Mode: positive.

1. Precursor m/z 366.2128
15-100%:
70.0651 [C4H8N+], 86.0962 [C5H12N+], 110.0712 [C5H8N3+], 156.0766 [C6H10N3O2+], 235.1182 [C11H15N4O2+]
0-15%:
84.0806 [C5H10N+], 120.0807 [C8H10N+], 129.1019 [C6H13N2O+], 183.1488 [C10H19N2O+], 211.1448 [C11H19N2O2+], 229.1544 [C11H21N2O3+], 253.1288 [C11H17N4O3+], 348.2029 [C17H26N5O3+], 366.2117 [C17H28N5O4+ precursor]
Annotation?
Ion C17H28N5O4+, likely [M+H]+ of C17H27N5O4; structure open. tR 1.5 min.
Chance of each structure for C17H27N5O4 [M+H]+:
  CC(C)CC(N)C(=O)N1CCCC1C(=O)NC(Cc1cnc[nH]1)C(=O)O (49%)
  CCC(C)C(N)C(=O)N1CCCC1C(=O)NC(Cc1cnc[nH]1)C(=O)O (6%)
  something else (45%)

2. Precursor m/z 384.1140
15-100%:
136.0616 [C5H6N5+ protonated adenine], 162.0772 [C7H8N5+], 252.0722 [C9H10N5O4+], 384.1139 [C14H18N5O8+ precursor]
0-15%:
57.0337 [C3H5O+], 86.0963, 110.0713, 148.0613 [C6H6N5+], 156.0765, 157.0800, 188.0564 [C8H6N5O+], 192.0514 [C7H6N5O2+], 206.0669 [C8H8N5O2+], 234.0613
Identity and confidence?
C14H17N5O8, seen as [M+H]+. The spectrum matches S-N6-succinyladenosine, C(C(=O)O)C(Nc1ncnc2c1ncn2C1OC(CO)C(O)C1O)C(=O)O (MSI level 2). Belongs to Purine nucleosides. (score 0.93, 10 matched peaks). tR 1.5 min.

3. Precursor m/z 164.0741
15-100%:
56.0496 [C3H6N+], 61.0107 [C2H5S+], 104.0527 [C4H10NS+], 116.0704 [C5H10NO2+], 147.0472 [C6H11O2S+]
0-15%:
84.0442 [C4H6NO+], 87.0261 [C4H7S+], 88.0391 [C3H6NO2+], 164.0737 [C6H14NO2S+ precursor]
What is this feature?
Methionine methyl ester, C6H13NO2S, [M+H]+, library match (level 2). SMILES S(C)CCC(N)C(=O)OC. (Carboxylic acids and derivatives). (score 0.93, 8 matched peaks). tR 1.5 min.

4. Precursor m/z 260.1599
15-100%:
72.0807 [C4H10N+], 83.0602 [C4H7N2+], 84.0443 [C4H6NO+], 86.0963 [C5H12N+], 115.0864 [C5H11N2O+], 143.0813 [C6H11N2O2+], 197.1285 [C10H17N2O2+], 242.1495 [C11H20N3O3+], 243.1335 [C11H19N2O4+]
0-15%:
84.0806 [C5H10N+], 118.0862 [C5H12NO2+], 132.1017 [C6H14NO2+], 157.1334 [C8H17N2O+], 189.1234 [C8H17N2O3+]
Identity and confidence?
Ion C11H22N3O4+, likely [M+H]+ of C11H21N3O4; structure open. Likely class: Carboxylic acids and derivatives. tR 1.5 min.
Chance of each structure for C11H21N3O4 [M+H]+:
  Gln-Ile, CCC(C)C(NC(=O)C(N)CCC(N)=O)C(=O)O (12%)
  something else (88%)

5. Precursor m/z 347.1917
15-100%:
72.0807 [C4H10N+], 74.0599 [C3H8NO+], 84.0442 [C4H6NO+], 86.0963 [C5H12N+], 119.0812 [C4H11N2O2+], 200.1399 [C9H18N3O2+], 230.1131 [C9H16N3O4+]
0-15%:
56.0498 [C3H6N+], 143.1183 [C7H15N2O+], 159.0768 [C6H11N2O3+], 183.1131 [C9H15N2O2+], 195.0770, 228.1344 [C10H18N3O3+], 329.1832
Annotation?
Ion C14H27N4O6+, likely [M+H]+ of C14H26N4O6; structure open. tR 1.5 min.

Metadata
Organism: Mus musculus
MS platform: Q Exactive
Preparation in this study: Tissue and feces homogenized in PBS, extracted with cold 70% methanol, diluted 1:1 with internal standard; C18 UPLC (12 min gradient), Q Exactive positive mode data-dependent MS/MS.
Run details: extract: 70% methanol; genotype: wild type; material: duodenum
Title: BAAT knockout mouse metabolome
Keywords: Mouse, bile acid, BAAT
